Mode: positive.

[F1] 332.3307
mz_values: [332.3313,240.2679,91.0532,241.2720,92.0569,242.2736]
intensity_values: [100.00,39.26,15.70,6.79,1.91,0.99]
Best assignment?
Benzyl-dimethyl-tetradecylammonium, CCCCCCCCCCCCCC[N+](C)(C)Cc1ccccc1 or a close isomer (C23H42N, [M]+). Likely class: Benzene and substituted derivatives. Confidence 0.97. RT = 1.4 min CE 15.
Annotated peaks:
91.0532: C7H7+
240.2679: C16H34N+ (C7H8 lost)
332.3313: C23H42N+ precursor
Candidates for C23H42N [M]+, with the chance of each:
Benzyl-dimethyl-tetradecylammonium, CCCCCCCCCCCCCC[N+](C)(C)Cc1ccccc1, p=97%
something else, p=3%

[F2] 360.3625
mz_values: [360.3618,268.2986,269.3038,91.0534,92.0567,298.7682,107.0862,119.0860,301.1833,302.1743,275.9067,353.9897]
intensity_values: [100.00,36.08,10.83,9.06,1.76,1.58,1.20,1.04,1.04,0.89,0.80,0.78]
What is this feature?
Cetalkonium, CCCCCCCCCCCCCCCC[N+](C)(C)Cc1ccccc1 or a close isomer (C25H46N, [M]+). Likely class: Benzene and substituted derivatives. Confidence 0.94. RT = 1.5 min CE 15.
Annotated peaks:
91.0534: C7H7+
268.2986: C18H38N+ (C7H8 lost)
360.3618: C25H46N+ precursor
Candidates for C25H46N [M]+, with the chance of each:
Cetalkonium, CCCCCCCCCCCCCCCC[N+](C)(C)Cc1ccccc1, p=94%
something else, p=6%

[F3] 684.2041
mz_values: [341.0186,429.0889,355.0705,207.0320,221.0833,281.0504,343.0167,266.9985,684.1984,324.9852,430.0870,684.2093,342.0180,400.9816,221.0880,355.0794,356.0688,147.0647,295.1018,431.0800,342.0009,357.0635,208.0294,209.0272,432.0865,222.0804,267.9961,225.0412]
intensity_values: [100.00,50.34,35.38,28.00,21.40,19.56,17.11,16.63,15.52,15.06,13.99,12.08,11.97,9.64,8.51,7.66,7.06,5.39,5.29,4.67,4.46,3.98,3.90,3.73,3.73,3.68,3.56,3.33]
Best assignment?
Not annotated. RT = 1.6 min CE 15.

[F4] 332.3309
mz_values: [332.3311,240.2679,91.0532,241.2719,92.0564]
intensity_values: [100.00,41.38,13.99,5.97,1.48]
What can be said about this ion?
Benzyl-dimethyl-tetradecylammonium, CCCCCCCCCCCCCC[N+](C)(C)Cc1ccccc1 or a close isomer (C23H42N, [M]+). Likely class: Benzene and substituted derivatives. Confidence 0.97. RT = 1.4 min CE 15.
Annotated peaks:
91.0532: C7H7+
240.2679: C16H34N+ (C7H8 lost)
332.3311: C23H42N+ precursor
Candidates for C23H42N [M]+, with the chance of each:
Benzyl-dimethyl-tetradecylammonium, CCCCCCCCCCCCCC[N+](C)(C)Cc1ccccc1, p=97%
something else, p=3%

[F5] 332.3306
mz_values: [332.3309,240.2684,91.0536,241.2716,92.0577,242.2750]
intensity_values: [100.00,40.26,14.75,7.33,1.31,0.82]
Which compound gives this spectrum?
Benzyl-dimethyl-tetradecylammonium, CCCCCCCCCCCCCC[N+](C)(C)Cc1ccccc1 or a close isomer (C23H42N, [M]+). Likely class: Benzene and substituted derivatives. Confidence 0.97. RT = 1.4 min CE 15.
Annotated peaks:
91.0536: C7H7+
240.2684: C16H34N+ (C7H8 lost)
332.3309: C23H42N+ precursor
Candidates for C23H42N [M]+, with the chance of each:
Benzyl-dimethyl-tetradecylammonium, CCCCCCCCCCCCCC[N+](C)(C)Cc1ccccc1, p=97%
something else, p=3%

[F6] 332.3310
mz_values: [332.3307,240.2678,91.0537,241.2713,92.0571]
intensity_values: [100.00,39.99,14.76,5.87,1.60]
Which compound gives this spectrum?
Benzyl-dimethyl-tetradecylammonium, CCCCCCCCCCCCCC[N+](C)(C)Cc1ccccc1 or a close isomer (C23H42N, [M]+). Likely class: Benzene and substituted derivatives. Confidence 0.97. RT = 1.6 min CE 15.
Annotated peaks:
91.0537: C7H7+
240.2678: C16H34N+ (C7H8 lost)
332.3307: C23H42N+ precursor
Candidates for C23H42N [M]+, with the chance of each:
Benzyl-dimethyl-tetradecylammonium, CCCCCCCCCCCCCC[N+](C)(C)Cc1ccccc1, p=97%
something else, p=3%

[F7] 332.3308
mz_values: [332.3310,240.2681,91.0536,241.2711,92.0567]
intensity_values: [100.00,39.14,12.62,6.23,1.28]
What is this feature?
Benzyl-dimethyl-tetradecylammonium, CCCCCCCCCCCCCC[N+](C)(C)Cc1ccccc1 or a close isomer (C23H42N, [M]+). Likely class: Benzene and substituted derivatives. Confidence 0.97. RT = 1.5 min CE 15.
Annotated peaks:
91.0536: C7H7+
240.2681: C16H34N+ (C7H8 lost)
332.3310: C23H42N+ precursor
Candidates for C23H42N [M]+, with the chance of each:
Benzyl-dimethyl-tetradecylammonium, CCCCCCCCCCCCCC[N+](C)(C)Cc1ccccc1, p=97%
something else, p=3%

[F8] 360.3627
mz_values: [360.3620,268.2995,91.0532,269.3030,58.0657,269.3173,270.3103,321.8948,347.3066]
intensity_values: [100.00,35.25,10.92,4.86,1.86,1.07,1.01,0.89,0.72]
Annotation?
Cetalkonium, CCCCCCCCCCCCCCCC[N+](C)(C)Cc1ccccc1 or a close isomer (C25H46N, [M]+). Likely class: Benzene and substituted derivatives. Confidence 0.96. RT = 1.6 min CE 15.
Annotated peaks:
58.0657: C3H8N+
91.0532: C7H7+
268.2995: C18H38N+ (C7H8 lost)
360.3620: C25H46N+ precursor
Candidates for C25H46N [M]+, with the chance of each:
Cetalkonium, CCCCCCCCCCCCCCCC[N+](C)(C)Cc1ccccc1, p=96%
something else, p=4%

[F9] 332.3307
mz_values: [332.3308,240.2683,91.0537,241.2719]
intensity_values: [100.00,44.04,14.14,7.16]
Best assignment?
Benzyl-dimethyl-tetradecylammonium, CCCCCCCCCCCCCC[N+](C)(C)Cc1ccccc1 or a close isomer (C23H42N, [M]+). Likely class: Benzene and substituted derivatives. Confidence 0.97. RT = 1.4 min CE 15.
Annotated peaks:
91.0537: C7H7+
240.2683: C16H34N+ (C7H8 lost)
332.3308: C23H42N+ precursor
Candidates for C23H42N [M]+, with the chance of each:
Benzyl-dimethyl-tetradecylammonium, CCCCCCCCCCCCCC[N+](C)(C)Cc1ccccc1, p=97%
something else, p=3%

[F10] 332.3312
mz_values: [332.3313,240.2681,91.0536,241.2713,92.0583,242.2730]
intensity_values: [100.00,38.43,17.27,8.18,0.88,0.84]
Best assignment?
Benzyl-dimethyl-tetradecylammonium, CCCCCCCCCCCCCC[N+](C)(C)Cc1ccccc1 or a close isomer (C23H42N, [M]+). Confidence 0.97. RT = 1.5 min CE 15.
Annotated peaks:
91.0536: C7H7+
240.2681: C16H34N+ (C7H8 lost)
332.3313: C23H42N+ precursor
Candidates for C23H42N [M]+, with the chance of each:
Benzyl-dimethyl-tetradecylammonium, CCCCCCCCCCCCCC[N+](C)(C)Cc1ccccc1, p=97%
something else, p=3%

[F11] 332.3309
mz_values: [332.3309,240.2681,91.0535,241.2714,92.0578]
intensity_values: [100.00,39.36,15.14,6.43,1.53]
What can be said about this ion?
Benzyl-dimethyl-tetradecylammonium, CCCCCCCCCCCCCC[N+](C)(C)Cc1ccccc1 or a close isomer (C23H42N, [M]+). Confidence 0.97. RT = 1.6 min CE 15.
Annotated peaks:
91.0535: C7H7+
240.2681: C16H34N+ (C7H8 lost)
332.3309: C23H42N+ precursor
Candidates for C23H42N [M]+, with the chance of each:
Benzyl-dimethyl-tetradecylammonium, CCCCCCCCCCCCCC[N+](C)(C)Cc1ccccc1, p=97%
something else, p=3%

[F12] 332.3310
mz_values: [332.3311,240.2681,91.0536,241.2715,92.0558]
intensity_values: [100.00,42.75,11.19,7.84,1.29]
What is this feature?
Benzyl-dimethyl-tetradecylammonium, CCCCCCCCCCCCCC[N+](C)(C)Cc1ccccc1 or a close isomer (C23H42N, [M]+). Confidence 0.97. RT = 1.6 min CE 15.
Annotated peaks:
91.0536: C7H7+
240.2681: C16H34N+ (C7H8 lost)
332.3311: C23H42N+ precursor
Candidates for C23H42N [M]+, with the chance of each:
Benzyl-dimethyl-tetradecylammonium, CCCCCCCCCCCCCC[N+](C)(C)Cc1ccccc1, p=97%
something else, p=3%

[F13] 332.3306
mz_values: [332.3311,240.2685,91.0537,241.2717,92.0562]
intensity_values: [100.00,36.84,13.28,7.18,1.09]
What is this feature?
Benzyl-dimethyl-tetradecylammonium, CCCCCCCCCCCCCC[N+](C)(C)Cc1ccccc1 or a close isomer (C23H42N, [M]+). Confidence 0.97. RT = 1.4 min CE 15.
Annotated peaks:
91.0537: C7H7+
240.2685: C16H34N+ (C7H8 lost)
332.3311: C23H42N+ precursor
Candidates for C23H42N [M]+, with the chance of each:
Benzyl-dimethyl-tetradecylammonium, CCCCCCCCCCCCCC[N+](C)(C)Cc1ccccc1, p=97%
something else, p=3%

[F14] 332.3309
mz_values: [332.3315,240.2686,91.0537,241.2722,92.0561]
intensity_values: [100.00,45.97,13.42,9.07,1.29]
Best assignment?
Benzyl-dimethyl-tetradecylammonium, CCCCCCCCCCCCCC[N+](C)(C)Cc1ccccc1 or a close isomer (C23H42N, [M]+). Likely class: Benzene and substituted derivatives. Confidence 0.97. RT = 1.6 min CE 15.
Annotated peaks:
91.0537: C7H7+
240.2686: C16H34N+ (C7H8 lost)
332.3315: C23H42N+ precursor
Candidates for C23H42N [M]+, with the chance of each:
Benzyl-dimethyl-tetradecylammonium, CCCCCCCCCCCCCC[N+](C)(C)Cc1ccccc1, p=97%
something else, p=3%

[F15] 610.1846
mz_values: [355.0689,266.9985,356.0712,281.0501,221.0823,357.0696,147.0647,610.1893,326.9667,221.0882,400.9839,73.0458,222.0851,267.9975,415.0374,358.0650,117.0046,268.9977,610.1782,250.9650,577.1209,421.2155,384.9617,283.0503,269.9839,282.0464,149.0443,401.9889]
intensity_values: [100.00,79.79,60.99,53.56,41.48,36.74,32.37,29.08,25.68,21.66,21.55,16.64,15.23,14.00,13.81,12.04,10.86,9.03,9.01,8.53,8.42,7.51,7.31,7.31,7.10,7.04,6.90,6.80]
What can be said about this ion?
Not annotated. RT = 1.6 min CE 15.

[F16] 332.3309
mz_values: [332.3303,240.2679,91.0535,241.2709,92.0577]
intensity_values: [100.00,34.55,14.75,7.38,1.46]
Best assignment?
Benzyl-dimethyl-tetradecylammonium, CCCCCCCCCCCCCC[N+](C)(C)Cc1ccccc1 or a close isomer (C23H42N, [M]+). Confidence 0.97. RT = 1.5 min CE 15.
Annotated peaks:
91.0535: C7H7+
240.2679: C16H34N+ (C7H8 lost)
332.3303: C23H42N+ precursor
Candidates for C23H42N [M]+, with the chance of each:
Benzyl-dimethyl-tetradecylammonium, CCCCCCCCCCCCCC[N+](C)(C)Cc1ccccc1, p=97%
something else, p=3%

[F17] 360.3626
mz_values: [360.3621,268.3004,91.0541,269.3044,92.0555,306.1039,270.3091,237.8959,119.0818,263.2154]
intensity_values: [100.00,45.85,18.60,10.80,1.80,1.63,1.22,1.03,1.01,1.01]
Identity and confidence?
Cetalkonium, CCCCCCCCCCCCCCCC[N+](C)(C)Cc1ccccc1 or a close isomer (C25H46N, [M]+). Likely class: Benzene and substituted derivatives. Confidence 0.96. RT = 1.5 min CE 15.
Annotated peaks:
91.0541: C7H7+
268.3004: C18H38N+ (C7H8 lost)
360.3621: C25H46N+ precursor
Candidates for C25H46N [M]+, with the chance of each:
Cetalkonium, CCCCCCCCCCCCCCCC[N+](C)(C)Cc1ccccc1, p=96%
something else, p=4%

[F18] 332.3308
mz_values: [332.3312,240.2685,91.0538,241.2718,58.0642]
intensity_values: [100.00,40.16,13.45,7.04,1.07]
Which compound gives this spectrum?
Benzyl-dimethyl-tetradecylammonium, CCCCCCCCCCCCCC[N+](C)(C)Cc1ccccc1 or a close isomer (C23H42N, [M]+). Likely class: Benzene and substituted derivatives. Confidence 0.97. RT = 1.5 min CE 15.
Annotated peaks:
91.0538: C7H7+
240.2685: C16H34N+ (C7H8 lost)
332.3312: C23H42N+ precursor
Candidates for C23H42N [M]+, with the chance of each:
Benzyl-dimethyl-tetradecylammonium, CCCCCCCCCCCCCC[N+](C)(C)Cc1ccccc1, p=97%
something else, p=3%

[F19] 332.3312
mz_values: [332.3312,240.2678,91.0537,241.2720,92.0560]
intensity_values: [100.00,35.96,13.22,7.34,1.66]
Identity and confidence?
Benzyl-dimethyl-tetradecylammonium, CCCCCCCCCCCCCC[N+](C)(C)Cc1ccccc1 or a close isomer (C23H42N, [M]+). Likely class: Benzene and substituted derivatives. Confidence 0.97. RT = 1.5 min CE 15.
Annotated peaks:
91.0537: C7H7+
240.2678: C16H34N+ (C7H8 lost)
332.3312: C23H42N+ precursor
Candidates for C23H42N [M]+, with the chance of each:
Benzyl-dimethyl-tetradecylammonium, CCCCCCCCCCCCCC[N+](C)(C)Cc1ccccc1, p=97%
something else, p=3%

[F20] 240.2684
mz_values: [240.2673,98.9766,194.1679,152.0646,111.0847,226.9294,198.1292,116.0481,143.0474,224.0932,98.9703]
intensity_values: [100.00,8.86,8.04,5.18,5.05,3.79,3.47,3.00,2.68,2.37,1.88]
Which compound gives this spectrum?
Unknown. RT = 1.6 min CE 15.

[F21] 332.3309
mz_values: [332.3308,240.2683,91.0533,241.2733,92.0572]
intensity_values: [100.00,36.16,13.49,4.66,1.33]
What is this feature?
Benzyl-dimethyl-tetradecylammonium, CCCCCCCCCCCCCC[N+](C)(C)Cc1ccccc1 or a close isomer (C23H42N, [M]+). Likely class: Benzene and substituted derivatives. Confidence 0.97. RT = 1.4 min CE 15.
Annotated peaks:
91.0533: C7H7+
240.2683: C16H34N+ (C7H8 lost)
332.3308: C23H42N+ precursor
Candidates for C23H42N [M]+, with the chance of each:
Benzyl-dimethyl-tetradecylammonium, CCCCCCCCCCCCCC[N+](C)(C)Cc1ccccc1, p=97%
something else, p=3%

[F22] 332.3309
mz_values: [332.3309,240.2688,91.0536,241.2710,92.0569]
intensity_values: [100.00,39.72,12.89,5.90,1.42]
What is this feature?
Benzyl-dimethyl-tetradecylammonium, CCCCCCCCCCCCCC[N+](C)(C)Cc1ccccc1 or a close isomer (C23H42N, [M]+). Confidence 0.97. RT = 1.6 min CE 15.
Annotated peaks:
91.0536: C7H7+
240.2688: C16H34N+ (C7H8 lost)
332.3309: C23H42N+ precursor
Candidates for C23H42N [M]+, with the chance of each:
Benzyl-dimethyl-tetradecylammonium, CCCCCCCCCCCCCC[N+](C)(C)Cc1ccccc1, p=97%
something else, p=3%

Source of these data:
Mass spectrometer: Waters SYNAPT G2-S
